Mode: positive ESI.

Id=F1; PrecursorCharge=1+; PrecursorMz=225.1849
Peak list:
57.0343: 59% "C3H5O+"
67.0549: 34% "C5H7+"
69.0706: 32% "C5H9+"
81.0704: 80% "C6H9+"
83.0861: 37% "C6H11+"
85.0653: 38% "C5H9O+"
93.0703: 36% "C7H9+"
95.0860: 100% "C7H11+"
97.1016: 27% "C7H13+"
105.0703: 25% "C8H9+"
107.0859: 37% "C8H11+"
109.1015: 59% "C8H13+"
119.0858: 39% "C9H11+"
133.1013: 41%
135.1169: 29% "C10H15+"
147.1169: 41% "C11H15+"
175.1485: 47% "C13H19+"
193.1587: 29% "C13H21O+"
//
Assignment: The ion is C14H25O2+. Estimated probability 1.00. RT = 9.6 min

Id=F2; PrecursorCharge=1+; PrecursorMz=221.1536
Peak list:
67.0549: 22% "C5H7+"
81.0704: 30% "C6H9+"
95.0860: 36% "C7H11+"
105.0702: 29% "C8H9+"
107.0859: 24% "C8H11+"
109.1016: 23% "C8H13+"
119.0858: 58% "C9H11+"
121.1015: 28% "C9H13+"
123.0806: 24% "C8H11O+"
133.1013: 45% "C10H13+"
137.0963: 22% "C9H13O+"
147.1169: 39% "C11H15+"
161.0962: 30% "C11H13O+"
161.1326: 39% "C12H17+"
175.1483: 76% "C13H19+"
193.1588: 50% "C13H21O+"
203.1432: 32% "C14H19O+"
221.1528: 100% "C14H21O2+ precursor"
//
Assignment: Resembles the [M+H-2H2O]+ spectrum of 5-hydroxyculmorin (CC1(C)C(O)CCC2(C)C3C(O)CC2(C)C(O)C31, m/z 219.1743); the precursor differs by +O -CH2. (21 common, 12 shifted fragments) That gives C14H21O2+. The formula is firmer than the structure. RT = 9.6 min

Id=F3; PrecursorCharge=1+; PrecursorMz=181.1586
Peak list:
55.0550: 35% "C4H7+"
69.0705: 35% "C5H9+"
81.0704: 52% "C6H9+"
83.0860: 56% "C6H11+"
93.0703: 55% "C7H9+"
95.0859: 46% "C7H11+"
97.0652: 31% "C6H9O+"
97.1015: 33% "C7H13+"
107.0858: 84% "C8H11+"
111.0807: 34% "C7H11O+"
121.0650: 26%
121.1014: 90% "C9H13+"
125.0598: 33%
129.9790: 39%
135.1169: 39% "C10H15+"
163.1118: 28%
163.1481: 78% "C12H19+"
181.1585: 100% "C12H21O+ precursor"
//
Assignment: The ion is C12H21O+. Estimated probability 1.00. RT = 9.8 min

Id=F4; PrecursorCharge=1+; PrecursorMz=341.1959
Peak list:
57.0706: 16% "C4H9+"
81.0704: 26% "C6H9+"
93.0704: 14% "C7H9+"
95.0860: 23% "C7H11+"
107.0858: 18% "C8H11+"
109.1013: 20% "C8H13+"
119.0857: 16% "C9H11+"
121.1013: 20% "C9H13+"
123.0808: 15% "C8H11O+"
133.1014: 16% "C10H13+"
207.1014: 100% "C12H15O3+"
235.0957: 44%
267.1370: 40%
273.1843: 14%
281.1524: 20%
291.1952: 24%
309.1481: 18%
326.1505: 15%
//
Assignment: The ion is C18H29O6+. Estimated probability 0.94. RT = 9.7 min

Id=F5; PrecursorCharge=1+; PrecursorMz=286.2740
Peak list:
57.0706: 4% "C4H9+"
58.0659: 15% "C3H8N+"
71.0862: 3% "C5H11+"
85.1017: 1% "C6H13+"
87.0444: 1%
100.0759: 1%
118.0865: 24% "C5H12NO2+"
195.1381: 3%
226.2531: 1%
268.2629: 1%
269.1747: 2%
286.2741: 100% "C17H36NO2+ precursor"
//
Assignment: The ion is C17H36NO2+. Estimated probability 1.00. RT = 9.6 min.
Possible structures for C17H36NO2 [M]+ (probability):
  2-carboxyethyl-dodecyl-dimethylazanium, CCCCCCCCCCCC[N+](C)(C)CCC(=O)O (0.43)
  something else (0.57)

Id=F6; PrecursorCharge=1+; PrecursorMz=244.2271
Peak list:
56.9655: 3%
57.0707: 15% "C4H9+"
58.0658: 4%
62.0608: 100% "C2H8NO+"
67.0548: 3%
69.0705: 3%
71.0862: 10% "C5H11+"
81.0705: 5% "C6H9+"
83.0860: 5% "C6H11+"
85.1017: 5% "C6H13+"
95.0860: 10% "C7H11+"
109.1017: 5% "C8H13+"
184.1204: 6%
198.1374: 5%
226.1817: 9%
226.2173: 5% "C14H28NO+"
227.2005: 13% "C14H27O2+"
244.2266: 14% "C14H30NO2+ precursor"
//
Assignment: Fragments are those of a N-acylethanolamine. Mass fits NAE 12:0, C14H29NO2, as [M+H]+. Branching and the place of the chain on the backbone are not determined. RT = 9.6 min

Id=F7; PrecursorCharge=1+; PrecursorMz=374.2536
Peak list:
69.0704: 6% "C5H9+"
81.0705: 7% "C6H9+"
83.0495: 4%
95.0859: 6% "C7H11+"
107.0859: 6% "C8H11+"
109.1014: 6% "C8H13+"
111.0444: 4% "C6H7O2+"
119.0858: 5% "C9H11+"
121.1013: 5% "C9H13+"
165.0908: 4% "C10H13O2+"
229.1585: 5% "C16H21O+"
237.1847: 11% "C15H25O2+"
247.1689: 11%
265.1797: 61% "C16H25O3+"
275.1636: 17%
293.1747: 100% "C17H25O4+"
307.1895: 20%
325.2002: 5%
//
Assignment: Likely formula C19H32O6 ([M+NH4]+, ion C19H36NO6+). Estimated probability 0.97. RT = 9.8 min

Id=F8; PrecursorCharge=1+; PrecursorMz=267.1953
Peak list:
81.0704: 17% "C6H9+"
83.0860: 9% "C6H11+"
93.0703: 12% "C7H9+"
95.0859: 21% "C7H11+"
107.0858: 14% "C8H11+"
109.1015: 12% "C8H13+"
119.0857: 11% "C9H11+"
121.1014: 13% "C9H13+"
123.0807: 9% "C8H11O+"
133.1012: 12% "C10H13+"
135.1169: 9% "C10H15+"
137.0962: 9% "C9H13O+"
147.1169: 12% "C11H15+"
189.1638: 11% "C14H21+"
235.1328: 16%
235.1693: 20% "C15H23O2+"
239.2004: 18% "C15H27O2+"
267.1956: 100% "C16H27O3+ precursor"
//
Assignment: The ion is C16H27O3+. Estimated probability 1.00. RT = 9.8 min

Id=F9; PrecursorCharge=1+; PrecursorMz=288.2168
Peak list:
57.0706: 34% "C4H9+"
70.0658: 22%
71.0862: 25% "C5H11+"
81.0704: 11% "C6H9+"
85.1017: 17% "C6H13+"
88.0762: 70%
93.0704: 10% "C7H9+"
95.0859: 18% "C7H11+"
106.0866: 81%
109.1014: 12% "C8H13+"
119.0858: 12% "C9H11+"
175.1483: 22% "C13H19+"
193.1588: 19% "C13H21O+"
221.1534: 35% "C14H21O2+"
228.1477: 12%
256.2180: 10%
257.1746: 100% "C14H25O4+"
270.2793: 26%
//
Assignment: The ion is C15H30NO4+. Estimated probability 1.00. RT = 9.8 min

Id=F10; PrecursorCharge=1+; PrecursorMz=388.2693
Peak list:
81.0703: 11% "C6H9+"
95.0859: 17% "C7H11+"
109.1014: 13% "C8H13+"
111.0443: 14% "C6H7O2+"
115.0392: 14% "C5H7O3+"
121.1014: 27% "C9H13+"
201.1634: 11% "C15H21+"
215.1792: 11%
225.1637: 15% "C17H21+"
243.1744: 33% "C17H23O+"
255.2507: 17%
261.1848: 100% "C17H25O2+"
271.1695: 20% "C18H23O2+"
275.2004: 21% "C18H27O2+"
289.1798: 48% "C18H25O3+"
307.1901: 71%
321.2054: 22%
339.2162: 17%
//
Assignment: Likely formula C20H34O6 ([M+NH4]+, ion C20H38NO6+). Estimated probability 0.97. RT = 9.8 min

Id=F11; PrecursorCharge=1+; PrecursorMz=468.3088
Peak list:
52.0347: 1%
57.0706: 1%
60.0815: 6% "C3H10N+"
69.0705: 1%
86.0969: 17% "C5H12N+"
89.0601: 1%
95.0860: 1%
104.1074: 82% "C5H14NO+"
109.1015: 1%
124.9999: 5% "C2H6O4P+"
184.0734: 100% "C5H15NO4P+"
258.1107: 1%
285.2422: 4%
450.2979: 9%
468.3093: 25% "C22H47NO7P+ precursor"
//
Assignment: LPC 14:0, C22H46NO7P, [M+H]+; lysophosphatidylcholine by its class-specific fragments. Branching and the place of the chain on the backbone are not determined. RT = 9.6 min

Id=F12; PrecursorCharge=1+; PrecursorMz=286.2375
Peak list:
67.0549: 5% "C5H7+"
69.0705: 8% "C5H9+"
71.0862: 4% "C5H11+"
81.0704: 9% "C6H9+"
83.0860: 6% "C6H11+"
95.0859: 14% "C7H11+"
97.1016: 5% "C7H13+"
107.0859: 4% "C8H11+"
109.1015: 11% "C8H13+"
121.1014: 9% "C9H13+"
135.1169: 10% "C10H15+"
138.1277: 5% "C9H16N+"
152.1434: 5% "C10H18N+"
191.1794: 14% "C14H23+"
208.2060: 16% "C14H26N+"
209.1900: 9% "C14H25O+"
226.2163: 4% "C14H28NO+"
254.2113: 100% "C15H28NO2+"
//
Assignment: Likely formula C16H31NO3 ([M+H]+, ion C16H32NO3+). Estimated probability 0.99. RT = 9.8 min

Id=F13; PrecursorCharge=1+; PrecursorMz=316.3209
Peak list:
56.0503: 1%
57.0706: 14% "C4H9+"
70.0658: 4%
71.0862: 11% "C5H11+"
74.0606: 5%
84.9603: 1%
85.1017: 7% "C6H13+"
88.0762: 24%
106.0866: 33%
116.0709: 1%
134.0813: 2%
169.1045: 2%
203.1799: 1%
215.1103: 1%
256.2634: 10% "C16H34NO+"
298.2741: 1%
316.3212: 100% "C19H42NO2+ precursor"
//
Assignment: The ion is C19H42NO2+. Estimated probability 1.00. RT = 9.6 min

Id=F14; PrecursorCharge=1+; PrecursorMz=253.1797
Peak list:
81.0704: 30% "C6H9+"
93.0703: 16% "C7H9+"
95.0860: 36% "C7H11+"
107.0859: 17% "C8H11+"
109.1015: 17% "C8H13+"
111.0807: 16% "C7H11O+"
119.0858: 21% "C9H11+"
133.1014: 21% "C10H13+"
135.1169: 15% "C10H15+"
161.1326: 17% "C12H17+"
175.1482: 33% "C13H19+"
193.1589: 23% "C13H21O+"
203.1432: 28% "C14H19O+"
221.1537: 100% "C14H21O2+"
225.1847: 26%
235.1691: 17% "C15H23O2+"
239.1642: 19%
253.1799: 82% "C15H25O3+ precursor"
//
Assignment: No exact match. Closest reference: Methyl jasmonate, CCC=CCC1C(=O)CCC1CC(=O)OC ([M+H]+ 225.1485), shifted by +28.0313 (+C2H4). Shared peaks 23, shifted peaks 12. Ion C15H25O3+, neutral C15H24O3. The link is tentative. RT = 9.5 min

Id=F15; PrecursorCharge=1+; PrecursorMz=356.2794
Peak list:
69.0705: 2%
81.0704: 7%
83.0861: 3%
84.0449: 2%
95.0859: 7%
98.0604: 2%
98.0968: 4%
99.0808: 8%
107.0858: 2% "C8H11+"
109.1014: 2%
121.1012: 3%
123.0805: 7% "C8H11O+"
140.1070: 33% "C8H14NO+"
141.0912: 6%
158.1176: 100% "C8H16NO2+"
176.1281: 54% "C8H18NO3+"
338.2689: 19%
356.2797: 35% "C20H38NO4+ precursor"
//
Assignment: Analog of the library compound (CC(C)CC1NC(=O)CCCCCCCC(C)OC(=O)CC1O); mass difference +28.0313, +C2H4. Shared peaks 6, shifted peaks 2. So [M+H]+ of C20H37NO4. The scaffold is a hypothesis. RT = 9.8 min

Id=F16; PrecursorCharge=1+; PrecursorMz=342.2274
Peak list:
57.0706: 43% "C4H9+"
107.0858: 8% "C8H11+"
149.0962: 35% "C10H13O+"
165.0912: 7% "C10H13O2+"
191.1068: 21%
199.1482: 6% "C15H19+"
201.1638: 19% "C15H21+"
215.1430: 9% "C15H19O+"
219.1014: 10%
229.1587: 55% "C16H21O+"
231.1742: 7% "C16H23O+"
247.1693: 40% "C16H23O2+"
257.1537: 25% "C17H21O2+"
275.1640: 96% "C17H23O3+"
279.1954: 100% "C17H27O3+"
293.1745: 45%
311.1851: 36%
325.2008: 41%
//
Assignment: Likely formula C18H28O5 ([M+NH4]+, ion C18H32NO5+). Estimated probability 0.99. RT = 9.8 min

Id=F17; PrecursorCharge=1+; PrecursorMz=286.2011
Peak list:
57.0706: 20% "C4H9+"
58.0659: 65%
71.0862: 11% "C5H11+"
85.1018: 5% "C6H13+"
87.0446: 4%
100.0761: 4%
109.1015: 2%
118.0866: 100%
195.1382: 14% "C12H19O2+"
226.2529: 4%
268.2625: 4%
269.1748: 12% "C15H25O4+"
//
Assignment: The ion is C15H28NO4+. Estimated probability 0.98. RT = 9.6 min

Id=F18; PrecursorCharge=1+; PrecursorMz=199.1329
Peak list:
55.0550: 24% "C4H7+"
67.0549: 17% "C5H7+"
69.0705: 100% "C5H9+"
74.0970: 12%
79.0548: 28% "C6H7+"
81.0704: 51% "C6H9+"
83.0496: 17% "C5H7O+"
83.0860: 7% "C6H11+"
93.0703: 61% "C7H9+"
95.0859: 29% "C7H11+"
97.0652: 29% "C6H9O+"
97.1015: 43% "C7H13+"
107.0858: 18% "C8H11+"
111.1171: 17% "C8H15+"
121.1014: 99% "C9H13+"
131.0856: 13% "C10H11+"
139.1117: 52% "C9H15O+"
149.0961: 9% "C10H13O+"
//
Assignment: The ion is C11H19O3+. Estimated probability 1.00. RT = 9.6 min

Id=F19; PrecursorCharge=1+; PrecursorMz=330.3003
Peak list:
57.0706: 3% "C4H9+"
69.0706: 1%
70.0658: 3% "C4H8N+"
71.0863: 2%
81.0704: 2%
87.0445: 74% "C4H7O2+"
88.0762: 9% "C4H10NO+"
95.0861: 1%
102.0917: 7% "C5H12NO+"
109.1013: 1%
121.1014: 1%
244.2634: 5% "C15H34NO+"
268.2631: 2%
269.2668: 17%
270.2789: 56%
288.2900: 2%
307.1143: 2%
330.3000: 100% "C19H40NO3+ precursor"
//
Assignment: The ion is C19H40NO3+. Estimated probability 0.98. RT = 9.6 min.
Possible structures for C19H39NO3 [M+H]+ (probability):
  CCCCCCCCCCCCCN(CCO)CCOC(C)=O (in silico) (0.14)
  something else (0.86)

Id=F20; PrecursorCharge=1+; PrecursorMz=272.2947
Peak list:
57.0706: 17% "C4H9+"
62.0608: 22% "C2H8NO+"
69.0706: 2% "C5H9+"
71.0862: 14% "C5H11+"
83.0860: 1% "C6H11+"
85.1017: 10% "C6H13+"
90.0555: 3%
95.0860: 2% "C7H11+"
97.1017: 1% "C7H13+"
109.1013: 1% "C8H13+"
111.1172: 1%
194.1619: 1%
212.2008: 2%
212.2361: 1%
222.1571: 1%
222.1848: 1%
240.1956: 8%
272.2946: 100% "C17H38NO+ precursor"
//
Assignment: Likely formula C17H37NO ([M+H]+, ion C17H38NO+). Estimated probability 0.95. RT = 9.7 min.
Possible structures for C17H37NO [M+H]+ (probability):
  CCCCCCCCCCCCCC(C)NCCO (in silico) (0.12)
  2-pentadecoxyethanamine, CCCCCCCCCCCCCCCOCCN (0.10)
  something else (0.78)

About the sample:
Source given for the study: dissolved organic matter
Mass spectrometer: Q Exactive Plus
Preparation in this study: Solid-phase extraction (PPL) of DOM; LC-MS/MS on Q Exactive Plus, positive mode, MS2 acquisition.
Material: dissolved organic matter, PPL extract
Data set: NIOZ data for DOM interlaboratory study
Keywords: NIOZ DOM interlaboratory study data
Repository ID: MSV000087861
